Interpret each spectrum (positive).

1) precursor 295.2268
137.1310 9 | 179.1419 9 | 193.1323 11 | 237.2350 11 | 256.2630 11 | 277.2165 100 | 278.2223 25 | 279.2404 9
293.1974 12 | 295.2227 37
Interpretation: Likely formula C18H30O3 ([M+H]+, ion C18H31O3+). It comes off at 6.2 min.
Peak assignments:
  m/z 137.1310 C10H17+ loss of C8H14O3
  m/z 179.1419 C12H19O+ loss of C6H12O2
  m/z 277.2165 C18H29O2+ loss of H2O

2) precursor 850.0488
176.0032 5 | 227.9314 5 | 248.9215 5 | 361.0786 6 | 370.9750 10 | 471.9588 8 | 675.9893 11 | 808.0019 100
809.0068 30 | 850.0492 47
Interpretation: Unassigned. It comes off at 3.2 min.

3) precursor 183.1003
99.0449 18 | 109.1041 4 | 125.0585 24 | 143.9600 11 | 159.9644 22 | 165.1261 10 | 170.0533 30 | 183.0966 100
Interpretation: Unknown. It comes off at 3.5 min.

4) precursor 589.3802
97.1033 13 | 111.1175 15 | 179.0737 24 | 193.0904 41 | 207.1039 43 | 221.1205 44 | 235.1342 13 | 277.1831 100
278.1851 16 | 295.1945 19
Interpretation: The ion is C28H61O8S2+. It comes off at 4.8 min.
Peak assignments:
  m/z 111.1175 C8H15+
  m/z 179.0737 C7H15O3S+
  m/z 193.0904 C8H17O3S+
  m/z 207.1039 C9H19O3S+
  m/z 221.1205 C10H21O3S+
  m/z 277.1831 C14H29O3S+
  m/z 295.1945 C14H31O4S+

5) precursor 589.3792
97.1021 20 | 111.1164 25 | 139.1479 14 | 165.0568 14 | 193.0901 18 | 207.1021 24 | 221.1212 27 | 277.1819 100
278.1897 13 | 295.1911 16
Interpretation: The ion is C28H61O8S2+. It comes off at 4.8 min.
Peak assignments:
  m/z 97.1021 C7H13+
  m/z 111.1164 C8H15+
  m/z 139.1479 C10H19+
  m/z 165.0568 C6H13O3S+
  m/z 193.0901 C8H17O3S+
  m/z 207.1021 C12H15O3+
  m/z 221.1212 C10H21O3S+
  m/z 277.1819 C14H29O3S+

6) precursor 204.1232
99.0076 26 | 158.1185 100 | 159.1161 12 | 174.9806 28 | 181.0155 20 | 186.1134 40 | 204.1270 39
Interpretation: The ion is C9H18NO4+. It comes off at 2.6 min.
Peak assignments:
  m/z 99.0076 C4H3O3+ loss of C5H15NO
  m/z 158.1185 C8H16NO2+ loss of CH2O2
  m/z 186.1134 C9H16NO3+ loss of H2O

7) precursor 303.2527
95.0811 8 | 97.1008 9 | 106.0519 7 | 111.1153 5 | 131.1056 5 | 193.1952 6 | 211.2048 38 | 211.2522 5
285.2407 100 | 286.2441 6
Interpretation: Tentative: MG 14:0 (C17H34O4, [M+H]+). (monoacylglycerol). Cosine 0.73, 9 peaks. It comes off at 6.4 min.
Peak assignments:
  m/z 97.1008 C7H13+
  m/z 111.1153 C8H15+ loss of C9H20O4
  m/z 193.1952 C14H25+ loss of C3H10O4
  m/z 211.2048 C14H27O+ loss of C3H8O3
  m/z 285.2407 C17H33O3+ loss of H2O

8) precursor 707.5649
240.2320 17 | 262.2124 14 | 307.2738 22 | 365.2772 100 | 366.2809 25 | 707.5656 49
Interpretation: The ion is C38H76N4NaO6+. Class: Carboxylic acids and derivatives. It comes off at 4.6 min.
Peak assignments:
  m/z 240.2320 C15H30NO+

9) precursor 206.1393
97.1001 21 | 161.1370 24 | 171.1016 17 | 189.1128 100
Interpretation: The ion is C9H20NO4+. It comes off at 3.1 min.
Peak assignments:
  m/z 97.1001 C7H13+ loss of C2H7NO4
  m/z 171.1016 C9H15O3+ loss of H2O + NH3
  m/z 189.1128 C9H17O4+ loss of NH3

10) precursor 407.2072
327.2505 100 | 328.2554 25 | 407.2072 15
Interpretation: Likely formula C17H36O7S ([M+Na]+, ion C17H36NaO7S+). Class: Organic sulfuric acids and derivatives. It comes off at 5.5 min.
Ranked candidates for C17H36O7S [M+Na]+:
  2-[2-(2-undecoxyethoxy)ethoxy]ethyl hydrogen sulfate, CCCCCCCCCCCOCCOCCOCCOS(=O)(=O)O (0.46)
  not listed (0.54)
Peak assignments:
  m/z 327.2505 C17H36NaO4+ loss of SO3
  m/z 407.2072 C17H36NaO7S+ (precursor)

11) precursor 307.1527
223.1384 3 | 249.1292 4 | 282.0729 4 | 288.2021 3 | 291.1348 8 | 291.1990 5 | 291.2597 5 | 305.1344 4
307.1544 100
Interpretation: No confident match or formula. It comes off at 3.1 min.

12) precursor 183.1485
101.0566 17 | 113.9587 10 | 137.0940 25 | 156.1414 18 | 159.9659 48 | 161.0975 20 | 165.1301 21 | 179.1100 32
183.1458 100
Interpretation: No confident match or formula. It comes off at 3.3 min.

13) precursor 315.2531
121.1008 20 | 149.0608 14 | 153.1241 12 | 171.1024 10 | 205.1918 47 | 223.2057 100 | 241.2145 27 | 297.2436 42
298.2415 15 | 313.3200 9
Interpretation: Likely formula C18H34O4 ([M+H]+, ion C18H35O4+). Class: Glycerolipids. It comes off at 6.4 min.
Peak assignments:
  m/z 121.1008 C9H13+ loss of C9H22O4
  m/z 171.1024 C9H15O3+ loss of C9H20O
  m/z 223.2057 C15H27O+ loss of C3H8O3
  m/z 241.2145 C15H29O2+ loss of C3H6O2
  m/z 297.2436 C18H33O3+ loss of H2O

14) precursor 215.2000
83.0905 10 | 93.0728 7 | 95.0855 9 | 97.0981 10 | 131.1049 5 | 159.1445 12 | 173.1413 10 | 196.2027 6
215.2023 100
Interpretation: Unknown. It comes off at 6.6 min.

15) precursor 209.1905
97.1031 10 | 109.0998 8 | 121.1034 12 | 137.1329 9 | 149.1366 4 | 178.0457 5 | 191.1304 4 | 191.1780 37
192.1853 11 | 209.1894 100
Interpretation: The ion is C14H25O+. It comes off at 6.6 min.
Peak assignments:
  m/z 109.0998 C8H13+ loss of C6H12O
  m/z 137.1329 C10H17+ loss of C4H8O
  m/z 191.1780 C14H23+ loss of H2O
  m/z 209.1894 C14H25O+ (precursor)

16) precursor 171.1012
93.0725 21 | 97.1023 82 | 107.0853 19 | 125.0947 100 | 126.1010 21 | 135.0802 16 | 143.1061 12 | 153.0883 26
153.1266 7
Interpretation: The ion is C9H15O3+. It comes off at 3.1 min.
Peak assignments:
  m/z 97.1023 C7H13+ loss of C2H2O3
  m/z 107.0853 C8H11+ loss of CH2O2 + H2O
  m/z 125.0947 C8H13O+ loss of CH2O2
  m/z 135.0802 C9H11O+ loss of 2 H2O
  m/z 143.1061 C8H15O2+ loss of CO

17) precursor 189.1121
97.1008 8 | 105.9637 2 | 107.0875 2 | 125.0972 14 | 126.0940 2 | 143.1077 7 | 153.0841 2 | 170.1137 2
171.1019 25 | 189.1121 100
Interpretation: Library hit: Azelaic acid; C9H16O4; [M+H]+; O=C(O)CCCCCCCC(=O)O. In shorthand, FA 9:1;O2. Compound class: Fatty Acyls. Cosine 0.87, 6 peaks. It comes off at 3.1 min.
Peak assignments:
  m/z 97.1008 C7H13+ loss of C2H4O4
  m/z 125.0972 C8H13O+ loss of CH2O2 + H2O
  m/z 143.1077 C8H15O2+ loss of CH2O2
  m/z 171.1019 C9H15O3+ loss of H2O
  m/z 189.1121 C9H17O4+ (precursor)

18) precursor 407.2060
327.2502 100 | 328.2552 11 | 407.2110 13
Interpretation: Likely formula C17H36O7S ([M+Na]+, ion C17H36NaO7S+). Class: Organic sulfuric acids and derivatives. It comes off at 5.5 min.
Ranked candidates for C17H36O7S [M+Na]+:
  2-[2-(2-undecoxyethoxy)ethoxy]ethyl hydrogen sulfate, CCCCCCCCCCCOCCOCCOCCOS(=O)(=O)O (0.46)
  not listed (0.54)
Peak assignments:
  m/z 327.2502 C17H36NaO4+ loss of SO3
  m/z 407.2110 C17H36NaO7S+ (precursor)

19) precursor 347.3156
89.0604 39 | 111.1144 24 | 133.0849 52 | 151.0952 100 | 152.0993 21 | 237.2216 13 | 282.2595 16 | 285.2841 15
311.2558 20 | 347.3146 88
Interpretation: Likely formula C20H42O4 ([M+H]+, ion C20H43O4+). Class: Organooxygen compounds. It comes off at 6.8 min.
Ranked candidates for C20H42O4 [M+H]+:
  2-[2-(2-tetradecoxyethoxy)ethoxy]ethanol, CCCCCCCCCCCCCCOCCOCCOCCO (0.44)
  not listed (0.56)
Peak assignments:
  m/z 151.0952 C6H15O4+ loss of C14H28
  m/z 347.3146 C20H43O4+ (precursor)

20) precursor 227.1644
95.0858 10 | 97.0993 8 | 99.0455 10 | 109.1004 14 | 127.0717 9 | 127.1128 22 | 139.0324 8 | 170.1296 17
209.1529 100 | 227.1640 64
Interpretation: The ion is C13H23O3+. It comes off at 3.0 min.
Ranked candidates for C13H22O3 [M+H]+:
  CC12CCC(O)C(C)(C)C13CCC(C2)OO3 (0.07)
  CC(O)C=CC1C2(C)COC1(C)CC(O)C2 (0.07)
  3-acetyl-3-butylheptane-2,6-dione, CCCCC(CCC(C)=O)(C(C)=O)C(C)=O (0.06)
  not listed (0.80)
Peak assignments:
  m/z 95.0858 C7H11+ loss of C6H12O3
  m/z 109.1004 C8H13+ loss of C5H10O3
  m/z 127.1128 C8H15O+ loss of C5H8O2
  m/z 209.1529 C13H21O2+ loss of H2O
  m/z 227.1640 C13H23O3+ (precursor)

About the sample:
Source: Homo sapiens
Acquired on: maXis
Preparation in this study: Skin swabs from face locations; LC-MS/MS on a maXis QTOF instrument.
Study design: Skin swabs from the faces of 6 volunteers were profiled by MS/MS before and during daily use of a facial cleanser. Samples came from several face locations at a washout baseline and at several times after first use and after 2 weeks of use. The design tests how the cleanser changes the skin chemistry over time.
Sample metadata: material: facial skin swab; time: day 1, 24 hours after first use; treatment: Colgate facial cleanser
Dataset: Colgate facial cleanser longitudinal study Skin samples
